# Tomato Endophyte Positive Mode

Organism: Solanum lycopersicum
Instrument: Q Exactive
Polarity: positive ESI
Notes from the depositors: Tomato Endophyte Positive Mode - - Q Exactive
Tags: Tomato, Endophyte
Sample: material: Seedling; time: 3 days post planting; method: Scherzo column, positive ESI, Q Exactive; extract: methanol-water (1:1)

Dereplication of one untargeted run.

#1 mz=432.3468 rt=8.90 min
84.0808   12 C5H10N+, 112.0756   8 C6H10NO+, 147.1167   9 C11H15+, 159.1169   6 C12H15+, 161.1325   33 C12H17+, 255.2104   17 C19H27+, 273.2208   44 C19H29O+, 274.2244   7,
414.3365   100 C27H44NO2+ (loss of H2O), 432.3475   49 precursor
-> C27H46NO3+; most likely C27H45NO3 as [M+H]+. No structure assigned.
Ranked candidates for C27H45NO3 [M+H]+: CC1CNC2(OC3CC4C5CCC6CC(O)CCC6(C)C5CCC4(C)C3C2C)C(O)C1, p=10% | not listed, p=90%

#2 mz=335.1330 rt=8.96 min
71.0130   29 C3H3O2+, 73.0287   41 C3H5O2+, 85.0285   92 C4H5O2+, 85.0649   42 C5H9O+, 97.0284   32 C5H5O2+, 103.0755   22 C5H11O2+, 113.0232   41 C5H5O3+, 131.0339   32 C5H7O4+,
141.0182   30 C6H5O4+, 159.1017   100 C8H15O3+
-> Composition C14H23O9+; not identified further.

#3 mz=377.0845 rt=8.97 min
81.0700   2 C6H9+, 85.0649   1 C5H9O+, 135.0440   1 C8H7O2+, 163.0390   8 C9H7O3+, 185.0207   3 C9H6NaO3+, 197.0426   2 C7H10NaO5+, 215.0526   13 C7H12NaO6+, 331.0787   1 C15H16NaO7+ (loss of CH2O2),
359.0744   10 C16H16NaO8+ (loss of H2O), 377.0847   100 precursor
-> Chlorogenic Acid, O=C(C=Cc1ccc(O)c(O)c1)OC1CC(O)(C(=O)O)CC(O)C1O or a close isomer (C16H18O9, [M+Na]+).
Ranked candidates for C16H18O9 [M+Na]+: Chlorogenic Acid, O=C(C=Cc1ccc(O)c(O)c1)OC1CC(O)(C(=O)O)CC(O)C1O, p=14% | Cryptochlorogenic acid, O=C(C=Cc1ccc(O)c(O)c1)OC1C(O)CC(O)(C(=O)O)CC1O, p=12% | O=COC1(O)CC(O)C(OC(=O)C=Cc2ccc(O)c(O)c2)C(O)C1, p=3% | not listed, p=71%

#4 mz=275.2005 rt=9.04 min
81.0700   15 C6H9+, 91.0542   27 C7H7+, 93.0699   13 C7H9+, 105.0699   47 C8H9+, 119.0855   28 C9H11+, 131.0855   13 C10H11+, 133.1011   34 C10H13+, 145.1012   16 C11H13+,
147.1168   25 C11H15+, 275.2001   100 precursor
-> Composition C18H27O2+; not identified further.

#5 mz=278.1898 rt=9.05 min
84.0808   11 C5H10N+, 91.0542   42 C7H7+ benzyl/tropylium, 105.0699   33 C8H9+, 117.0698   32 C9H9+, 155.0855   10 C12H11+, 191.0854   20 C15H11+ (loss of C5H13N), 205.1013   10 C16H13+ from *C=C1c2ccccc2CCc2ccccc21, 218.1092   12 C17H14+•,
233.1324   38 C18H17+ (loss of C2H7N), 278.1899   100 precursor
-> Amitriptyline, C20H23N, [M+H]+, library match (level 2). SMILES CN(C)CCC=C1c2ccccc2CCc2ccccc21

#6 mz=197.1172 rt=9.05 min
91.0542   11 C7H7+, 93.0699   18 C7H9+, 105.0699   19 C8H9+ (loss of C3H8O3), 107.0855   56 C8H11+ (loss of C3H6O3), 133.1012   59 C10H13+ (loss of CH2O2 + H2O), 135.1167   57 C10H15+ (loss of CH2O3), 151.1117   7 C10H15O+ (loss of CH2O2), 161.0961   38 C11H13O+ (loss of 2 H2O),
179.1067   100 C11H15O2+ (loss of H2O), 197.1171   72 precursor
-> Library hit: Loliolide; C11H16O3; [M+H]+; CC1(C)CC(O)CC2(C)OC(=O)C=C12.

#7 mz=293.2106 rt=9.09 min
79.0544   9 C6H7+, 81.0701   9 C6H9+, 91.0543   12 C7H7+, 105.0699   9 C8H9+, 107.0856   21 C8H11+, 119.0491   16 C8H7O+, 133.1011   9 C10H13+, 147.0441   100 C9H7O2+,
275.2002   27 C18H27O2+ (loss of H2O), 293.2090   8 precursor
-> Composition C18H29O3+; not identified further.

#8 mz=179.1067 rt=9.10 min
91.0543   27 C7H7+ (loss of C4H8O2), 105.0336   19 C7H5O+ (loss of C4H10O), 105.0700   23 C8H9+ (loss of C3H6O2), 107.0855   33 C8H11+ (loss of C3H4O2), 119.0492   22 C8H7O+ (loss of C3H8O), 120.0525   25, 133.1012   71 C10H13+ (loss of CH2O2), 137.0961   20 C9H13O+ (loss of C2H2O),
161.0962   29 C11H13O+ (loss of H2O), 179.1067   100 precursor
-> Composition C11H15O2+; not identified further.

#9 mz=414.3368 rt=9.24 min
70.0654   4 C4H8N+, 126.1277   5 C8H16N+, 133.1012   4 C10H13+, 147.1169   4 C11H15+, 157.1013   8 C12H13+, 159.1169   5 C12H15+, 253.1950   11 C19H25+, 271.2055   5 C19H27O+,
396.3266   14 C27H42NO+ (loss of H2O), 414.3371   100 precursor
-> [M+H]+ of Solasodine (C27H43NO2); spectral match. CC1CCC2(NC1)OC1CC3C4CC=C5CC(O)CCC5(C)C4CCC3(C)C1C2C

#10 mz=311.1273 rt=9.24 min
137.0598   88 C8H9O2+, 161.0598   13 C10H9O2+, 187.0755   29 C12H11O2+, 191.0855   40 C15H11+, 219.0807   62 C16H11O+ (loss of C3H8O3), 236.0832   11 C16H12O2+•, 247.0754   27 C17H11O2+ (loss of C2H8O2), 251.1067   100 C17H15O2+ (loss of C2H4O2),
279.1012   65 C18H15O3+ (loss of CH4O), 311.1267   52 precursor
-> Composition C19H19O4+; not identified further.

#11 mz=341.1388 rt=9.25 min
137.0598   100 C8H9O2+, 161.0599   13 C10H9O2+, 175.0754   44 C11H11O2+, 187.0755   15 C12H11O2+, 199.0754   9 C13H11O2+, 219.0808   11 C16H11O+, 251.1066   15 C17H15O2+ (loss of C3H6O3), 279.1011   10 C18H15O3+ (loss of C2H6O2),
309.1114   7 C19H17O4+ (loss of CH4O), 311.1265   8 C19H19O4+ (loss of CH2O)
-> Composition C20H21O5+; not identified further.

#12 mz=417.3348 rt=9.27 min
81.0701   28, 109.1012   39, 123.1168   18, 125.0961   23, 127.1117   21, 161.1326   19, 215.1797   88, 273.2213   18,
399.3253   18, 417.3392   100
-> Not annotated.

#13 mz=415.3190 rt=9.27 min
81.0700   9 C6H9+, 95.0856   9 C7H11+, 107.0855   9 C8H11+, 109.1012   10 C8H13+, 121.1012   11 C9H13+, 159.1169   9 C12H15+, 213.1638   10 C16H21+, 215.1797   46 C16H23+,
397.3093   12 C27H41O2+ (loss of H2O), 415.3204   100 precursor
-> Composition C27H43O3+; not identified further.
Ranked candidates for C27H42O3 [M+H]+: CC1COC23OC4CC5C6CCC7CC(O)CCC7(C)C6CCC5(C)C4C2(C)C3C1, p=11% | C=C1C2C(CC3C4CCC5CC(O)CCC5(C)C4CCC32C)OC12CCC(C)CO2, p=8% | Pseudodiosgenin, CC1=C(CCC(C)CO)OC2CC3C4CC=C5CC(O)CCC5(C)C4CCC3(C)C12, p=4% | not listed, p=77%

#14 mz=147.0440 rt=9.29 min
91.0542   58 C7H7+ (loss of C2O2), 105.0699   4, 105.9538   6, 119.0491   100 C8H7O+ (loss of CO), 119.0855   6, 123.9643   80, 147.0440   73 precursor
-> Composition C9H7O2+; not identified further.

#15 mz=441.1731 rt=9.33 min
165.0912   5 C10H13O2+, 193.1200   4 C10H18NaO2+, 246.0492   6, 287.0375   3 C9H12NaO9+, 289.0518   3 C9H14NaO9+, 355.1730   12 C16H28NaO7+ (loss of C3H2O3), 379.1728   5 C18H28NaO7+ (loss of CH2O3), 397.1833   47 C18H30NaO8+ (loss of CO2),
423.1617   10 C19H28NaO9+ (loss of H2O), 441.1719   100 precursor
-> C19H30NaO10+; most likely C19H30O10 as [M+Na]+. No structure assigned.
Ranked candidates for C19H30O10 [M+Na]+: CC(C)C1=CC(OC2OC(COC(=O)CC(=O)O)C(O)C(O)C2O)C(C)(O)CC1, p=12% | C=CC(C)(O)CCC=C(C)COC1OC(COC(=O)CC(=O)O)C(O)C(O)C1O (in silico), p=8% | not listed, p=80%

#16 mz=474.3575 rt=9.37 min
84.0808   12 C5H10N+, 131.0855   11 C10H11+, 149.0961   13 C10H13O+, 161.1325   44 C12H17+, 255.2104   26 C19H27+, 273.2209   58 C19H29O+, 385.3100   22 C26H41O2+ (loss of C3H7NO2), 396.3260   12 C27H42NO+ (loss of C2H6O3),
414.3365   100 C27H44NO2+ (loss of C2H4O2), 474.3575   55 precursor
-> Composition C29H48NO4+; not identified further.

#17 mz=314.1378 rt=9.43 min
91.0543   3 C7H7+ benzyl/tropylium, 93.0700   7 C7H9+, 103.0542   3 C8H7+, 117.0335   8 C8H5O+, 121.0648   42 C8H9O+ from *CCc1ccc(O)cc1, 145.0284   45 C9H5O2+, 149.0598   3 C9H9O2+ from *C=Cc1ccc(O)c(OC)c1, 177.0547   100 C10H9O3+ feruloyl acylium,
314.1374   22 precursor
-> Neutral formula C18H19NO4 ([M+H]+); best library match feruloyltyramine, SMILES COc1cc(C=CC(=O)NCCc2ccc(O)cc2)ccc1O.

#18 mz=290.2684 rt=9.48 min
71.0858   2, 74.0603   8 C3H8NO+, 86.0600   2, 88.0757   20 C4H10NO+, 118.0860   5 C5H12NO2+, 122.0811   6 C4H12NO3+, 169.0854   3, 242.2478   43 C15H32NO+ (loss of CH4O2),
272.2583   2 C16H34NO2+ (loss of H2O), 290.2685   100 precursor
-> Composition C16H36NO3+; not identified further.

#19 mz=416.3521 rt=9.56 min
70.0654   5 C4H8N+, 126.1276   4 C8H16N+, 147.1167   5 C11H15+, 161.1324   22 C12H17+, 167.0703   7, 181.0495   4, 255.2105   10 C19H27+, 273.2208   9 C19H29O+,
398.3420   14 C27H44NO+ (loss of H2O), 416.3524   100 precursor
-> Level 2: Tomatidine | C27H45NO2 | [M+H]+ | CC1CCC2(NC1)OC1CC3C4CCC5CC(O)CCC5(C)C4CCC3(C)C1C2C

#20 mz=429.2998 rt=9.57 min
81.0699   17 C6H9+, 121.1010   19 C9H13+, 133.0649   28 C9H9O+, 139.1119   28 C9H15O+, 145.1012   17 C11H13+, 147.1167   18 C11H15+, 157.1011   33 C12H13+, 159.1170   22 C12H15+,
253.1947   62 C19H25+, 271.2053   100 C19H27O+
-> C27H41O4+; most likely C27H40O4 as [M+H]+. No structure assigned.
Ranked candidates for C27H40O4 [M+H]+: C=C1COC2(OC3CC4C5CC=C6CC(O)CCC6(C)C5CCC4(C)C3C2C)C(O)C1 (in silico), p=13% | CC1COC2(OC3CC4C5CC(O)C6CC=CCC6(C)C5CCC4(C)C3C2C)C(=O)C1, p=5% | CC1CC=C(C(C)C2C(O)CC3C4CC=C5CC(O)CCC5(C)C4CCC32C)OC1=O, p=4% | Neoruscogenin, C=C1CCC2(OC1)OC1CC3C4CC=C5CC(O)CC(O)C5(C)C4CCC3(C)C1C2C, p=3% | not listed, p=75%
